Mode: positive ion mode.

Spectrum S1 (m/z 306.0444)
strong (>30%): 306.0443 [C16H14Cl2NO+ precursor]
medium (5-30%): 92.0499 [C6H6N+] 94.0656 [C6H8N+] 115.0543 [C9H7+ (C7H7Cl2NO lost)] 120.0445 [C7H6NO+ (C9H8Cl2 lost)] 142.0650 [C10H8N+ (C6H6Cl2O lost)] 150.0230 [C9H7Cl+•] 160.0754 [C10H10NO+ (C6H4Cl2 lost)] 178.0179 [C10H7ClO+•] 184.9916 [C9H7Cl2+ (C7H7NO lost)]
-> Ion C16H14Cl2NO+, likely [M+H]+ of C16H13Cl2NO; structure open. It comes off at 641 s.

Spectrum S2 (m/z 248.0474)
strong (>30%): 105.0339 [C7H5O+ (C6H6ClNO lost)] 170.0003 [C7H5ClNO2+ (C6H6 lost)] 224.9272 248.0472 [C13H11ClNO2+ precursor]
medium (5-30%): 53.0394 [C4H5+ (C9H6ClNO2 lost)] 196.9320 212.0707 [C13H10NO2+ (HCl lost)]
weak (<5%): 142.0053 [C6H5ClNO+ (C7H6O lost)]
-> Ion C13H11ClNO2+, likely [M+H]+ of C13H10ClNO2; structure open. Likely class: Benzene and substituted derivatives. It comes off at 527 s.

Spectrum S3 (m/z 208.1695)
strong (>30%): 67.0549 [C5H7+ (C8H15NO lost)] 81.0705 [C6H9+ (C7H13NO lost)] 93.0704 [C7H9+ (C6H13NO lost)] 95.0860 [C7H11+ (C6H11NO lost)] 107.0858 [C8H11+ (C5H11NO lost)] 131.0856 [C10H11+ (C3H11NO lost)] 173.1324 [C13H17+ (H2O + NH3 lost)] 191.1427 208.1696 [C13H22NO+ precursor]
medium (5-30%): 149.1324 [C11H17+ (C2H5NO lost)]
-> Composition C13H22NO+; not identified further. It comes off at 873 s.

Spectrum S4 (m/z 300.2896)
strong (>30%): 300.2893 [C18H38NO2+ precursor]
medium (5-30%): 57.0707 [C4H9+] 58.0659 [C3H8N+] 104.0710 [C4H10NO2+ (C14H28 lost)] 253.8801 276.8963
weak (<5%): 71.0863 [C5H11+] 197.8912 215.9009 255.0687
-> Composition C18H38NO2+; not identified further. It comes off at 588 s.
Possible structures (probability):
- 0.06 laurcetium, CCCCCCCCCCCC[N+](C)(C)CC(=O)OCC as [M]+
- 0.04 carboxymethyl-dimethyl-tetradecylazanium, CCCCCCCCCCCCCC[N+](C)(C)CC(=O)O as [M+H]+
- 0.90 other

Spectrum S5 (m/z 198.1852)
strong (>30%): 55.0550 [C4H7+ (C8H17NO lost)] 57.0707 [C4H9+ (C8H15NO lost)] 69.0706 [C5H9+ (C7H15NO lost)] 81.0705 [C6H9+ (C6H15NO lost)] 83.0861 [C6H11+ (C6H13NO lost)] 97.1015 [C7H13+ (C5H11NO lost)] 163.1480 [C12H19+ (H2O + NH3 lost)] 181.1587 [C12H21O+ (NH3 lost)] 198.1852 [C12H24NO+ precursor]
medium (5-30%): 121.1011 [C9H13+ (C3H11NO lost)]
-> Composition C12H24NO+; not identified further. Likely class: Fatty Acyls. It comes off at 873 s.
Possible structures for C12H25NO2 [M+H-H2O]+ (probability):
- 0.07 3-hydroxydodecanamide, CCCCCCCCCC(O)CC(N)=O
- 0.03 CCCCCCC(O)CCCCC(N)=O (in silico)
- 0.90 other

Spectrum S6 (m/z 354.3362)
strong (>30%): 55.0550 [C4H7+] 69.0706 [C5H9+] 81.0704 [C6H9+] 83.0861 [C6H11+] 95.0860 [C7H11+] 97.1016 [C7H13+] 336.3250 354.3360 [C22H44NO2+ precursor]
medium (5-30%): 57.0707 [C4H9+] 319.2994
-> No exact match. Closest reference: FA 22:1 amide ([M+H]+ 338.3417), shifted by +15.9949 (+O). (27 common, 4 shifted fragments) Likely C22H43NO2, observed as [M+H]+. Treat the relationship as a lead only. It comes off at 865 s.

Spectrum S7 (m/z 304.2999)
strong (>30%): 91.0548 [C7H7+] 304.2996 [C21H38N+ precursor]
medium (5-30%): 58.0660 [C3H8N+] 212.2371 [C14H30N+ (C7H8 lost)]
weak (<5%): 113.0600 215.9012 253.8801 276.8971
-> [M]+ of C21H38N: Benzododecinium, CCCCCCCCCCCC[N+](C)(C)Cc1ccccc1, or an isomer much like it. Likely class: Benzene and substituted derivatives. It comes off at 536 s.
Possible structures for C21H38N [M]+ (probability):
- 0.95 Benzododecinium, CCCCCCCCCCCC[N+](C)(C)Cc1ccccc1
- 0.05 other

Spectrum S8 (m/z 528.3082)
strong (>30%): 528.3074 [C27H47NO7P+ precursor]
medium (5-30%): 62.0608 [C2H8NO+] 67.0550 [C5H7+] 79.0549 [C6H7+] 81.0705 [C6H9+] 86.0971 [C5H12N+] 91.0546 [C7H7+] 104.1074 [C5H14NO+] 387.2875 510.2987 [C27H45NO6P+ (H2O lost)]
-> Composition C27H47NO7P+; not identified further. Likely class: Glycerophospholipids. It comes off at 662 s.

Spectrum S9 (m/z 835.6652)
strong (>30%): 86.0970 [C5H12N+] 184.0733
medium (5-30%): 60.0816 [C3H10N+] 71.0737 87.1003 124.9999 146.9817 [C2H5NaO4P+] 185.0770 652.5999
weak (<5%): 98.9845
-> Composition C47H93N2NaO6P+; not identified further. It comes off at 926 s.

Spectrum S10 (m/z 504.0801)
strong (>30%): 214.0355 [C8H8NO6+] 251.0013 [C11H7O5S+] 265.0169 [C12H9O5S+] 311.0226 [C13H11O7S+ (C6H11NO6 lost)]
medium (5-30%): 115.0543 [C9H7+] 141.0183 [C6H5O4+] 228.0509 [C9H10NO6+] 249.0040 310.0296 487.0564 [C19H19O13S+ (NH3 lost)]
-> The ion is best explained as C19H22NO13S+. It comes off at 421 s.

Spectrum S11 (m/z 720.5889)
strong (>30%): 86.0969 [C5H12N+] 184.0732 [C5H15NO4P+] 720.5858 [C40H83NO7P+ precursor]
medium (5-30%): 60.0815 [C3H10N+] 124.9999 [C2H6O4P+]
-> ether phosphatidylcholine; PC O-32:0; C40H82NO7P; [M+H]+. It comes off at 814 s.

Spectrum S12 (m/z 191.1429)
strong (>30%): 131.0856 [C10H11+ (C3H8O lost)] 173.1323 [C13H17+ (H2O lost)] 191.1427 [C13H19O+ precursor]
medium (5-30%): 79.0547 [C6H7+ (C7H12O lost)] 81.0704 [C6H9+ (C7H10O lost)] 91.0546 [C7H7+ (C6H12O lost)] 93.0703 [C7H9+ (C6H10O lost)] 95.0861 [C7H11+ (C6H8O lost)] 107.0859 [C8H11+ (C5H8O lost)] 147.1162
-> Composition C13H19O+; not identified further. It comes off at 874 s.

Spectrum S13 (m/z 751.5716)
strong (>30%): 751.5723 [C41H81N2NaO6P+ precursor]
medium (5-30%): 86.0969 [C5H12N+] 146.9816 [C2H5NaO4P+] 568.5055
weak (<5%): 67.0550 [C5H7+] 69.0706 [C5H9+] 71.0737 81.0704 [C6H9+] 95.0860 [C7H11+] 692.5006 [C38H72NNaO6P+ (C3H9N lost)]
-> Ion C41H81N2NaO6P+, likely [M+Na]+ of C41H81N2O6P; structure open. It comes off at 882 s.

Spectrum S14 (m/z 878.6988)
strong (>30%): 86.0970 [C5H12N+] 184.0733 [C5H15NO4P+] 878.6988 [C52H97NO7P+ precursor]
medium (5-30%): 60.0816 [C3H10N+] 71.0736 124.9999 [C2H6O4P+]
-> [M+H]+ of PC O-44:5, C52H96NO7P (rule-based lipid annotation). It comes off at 896 s.

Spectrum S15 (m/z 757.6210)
strong (>30%): 86.0970 [C5H12N+] 184.0733 [C5H15NO4P+]
medium (5-30%): 60.0816 [C3H10N+] 125.0000 [C2H6O4P+] 757.6133
weak (<5%): 71.0737 185.0768
-> [M+H]+ of SM 38:2;O2, C43H85N2O6P. It comes off at 932 s.

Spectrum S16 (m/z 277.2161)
strong (>30%): 93.0704 [C7H9+ (C11H20O2 lost)] 121.1013 [C9H13+ (C9H16O2 lost)] 277.2159 [C18H29O2+ precursor]
medium (5-30%): 67.0550 [C5H7+] 79.0549 [C6H7+ (C12H22O2 lost)] 81.0705 [C6H9+ (C12H20O2 lost)] 91.0547 [C7H7+ (C11H22O2 lost)] 95.0860 [C7H11+ (C11H18O2 lost)] 107.0858 [C8H11+ (C10H18O2 lost)] 135.1168 [C10H15+ (C8H14O2 lost)]
-> Composition C18H29O2+; not identified further. Likely class: Fatty Acyls. It comes off at 665 s.

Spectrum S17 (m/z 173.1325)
strong (>30%): 131.0856 [C10H11+ (C3H6 lost)] 173.1324 [C13H17+ precursor]
medium (5-30%): 91.0548 [C7H7+ (C6H10 lost)] 105.0702 [C8H9+ (C5H8 lost)] 117.0700 [C9H9+ (C4H8 lost)] 145.1012 [C11H13+ (C2H4 lost)]
weak (<5%): 67.0550 [C5H7+ (C8H10 lost)] 86.0968 93.0704 [C7H9+ (C6H8 lost)] 95.0858 [C7H11+ (C6H6 lost)]
-> Composition C13H17+; not identified further. It comes off at 873 s.

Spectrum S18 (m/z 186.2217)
strong (>30%): 57.0707 [C4H9+ (C8H19N lost)] 71.0862 [C5H11+ (C7H17N lost)] 186.2215 [C12H28N+ precursor]
medium (5-30%): 55.9352 85.1017 [C6H13+ (C6H15N lost)] 90.9482 118.9675 123.9456 163.9405 181.9508
-> Composition C12H28N+; not identified further. Likely class: Organonitrogen compounds. It comes off at 423 s.

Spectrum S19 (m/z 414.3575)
strong (>30%): 85.0290 [C4H5O2+] 414.3570 [C24H48NO4+ precursor]
medium (5-30%): 60.0816 [C3H10N+]
weak (<5%): 184.0726
-> Fragments are those of a acylcarnitine. Mass fits CAR 17:0, C24H47NO4, as [M+H]+. It comes off at 633 s.

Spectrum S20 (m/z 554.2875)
strong (>30%): 91.0547 [C7H7+] 413.2680 554.2871 [C28H45NO8P+ precursor]
medium (5-30%): 67.0550 [C5H7+] 79.0549 [C6H7+] 81.0705 [C6H9+] 93.0703 [C7H9+] 95.0859 [C7H11+] 105.0702 [C8H9+] 117.0701 [C9H9+]
-> Ion C28H45NO8P+; neutral C28H44NO8P, RDBE 8; structure open. It comes off at 644 s.

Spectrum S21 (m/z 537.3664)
strong (>30%): 86.0970 [C5H12N+] 184.0733 [C5H15NO4P+] 537.3668 [C26H54N2O7P+ precursor]
medium (5-30%): 60.0816 [C3H10N+] 124.9999 [C2H6O4P+]
weak (<5%): 104.1074 [C5H14NO+]
-> Composition C26H54N2O7P+; not identified further. It comes off at 686 s.

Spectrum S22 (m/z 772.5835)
strong (>30%): 86.0970 [C5H12N+] 184.0733 [C5H15NO4P+] 772.5910 [C43H83NO8P+ precursor]
medium (5-30%): 60.0816 [C3H10N+] 124.9999 [C2H6O4P+]
weak (<5%): 71.0737
-> Tentative composition C43H83NO8P+. It comes off at 931 s.

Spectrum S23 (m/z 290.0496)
strong (>30%): 290.0495 [C16H14Cl2N+ precursor]
medium (5-30%): 144.0807 [C10H10N+ (C6H4Cl2 lost)] 238.0540
weak (<5%): 117.0700 [C9H9+ (C7H5Cl2N lost)] 130.0651 [C9H8N+ (C7H6Cl2 lost)] 131.0728 [C9H9N+•] 143.0729 158.9763 [C7H5Cl2+ (C9H9N lost)] 160.9732 203.0848
-> Ion C16H14Cl2N+, likely [M+H]+ of C16H13Cl2N; structure open. It comes off at 629 s.

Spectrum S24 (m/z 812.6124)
strong (>30%): 86.0970 [C5H12N+] 184.0734 [C5H15NO4P+] 812.6077
medium (5-30%): 60.0816 [C3H10N+] 104.1074 [C5H14NO+] 125.0000 [C2H6O4P+] 185.0769
weak (<5%): 71.0736
-> [M+H]+ of PC 38:3, C46H86NO8P. It comes off at 685 s.

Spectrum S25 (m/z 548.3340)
strong (>30%): 86.0969 [C5H12N+] 184.0732 [C5H15NO4P+] 548.3338 [C27H51NO8P+ precursor]
medium (5-30%): 60.0815 [C3H10N+] 124.9999 [C2H6O4P+]
weak (<5%): 104.1073 [C5H14NO+]
-> Composition C27H51NO8P+; not identified further. It comes off at 657 s.

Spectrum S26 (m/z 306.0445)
strong (>30%): 306.0444 [C16H14Cl2NO+ precursor]
medium (5-30%): 92.0500 [C6H6N+] 94.0656 [C6H8N+] 115.0545 [C9H7+ (C7H7Cl2NO lost)] 120.0446 [C7H6NO+ (C9H8Cl2 lost)] 142.0651 [C10H8N+ (C6H6Cl2O lost)] 150.0230 [C9H7Cl+•] 160.0756 [C10H10NO+ (C6H4Cl2 lost)] 178.0180 [C10H7ClO+•] 184.9918 [C9H7Cl2+ (C7H7NO lost)]
-> Ion C16H14Cl2NO+, likely [M+H]+ of C16H13Cl2NO; structure open. It comes off at 708 s.

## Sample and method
Organism or sample type: Homo sapiens
Study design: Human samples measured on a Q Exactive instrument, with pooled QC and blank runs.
Method: Q Exactive
Project: data grenoble-08-06-2020-blabla
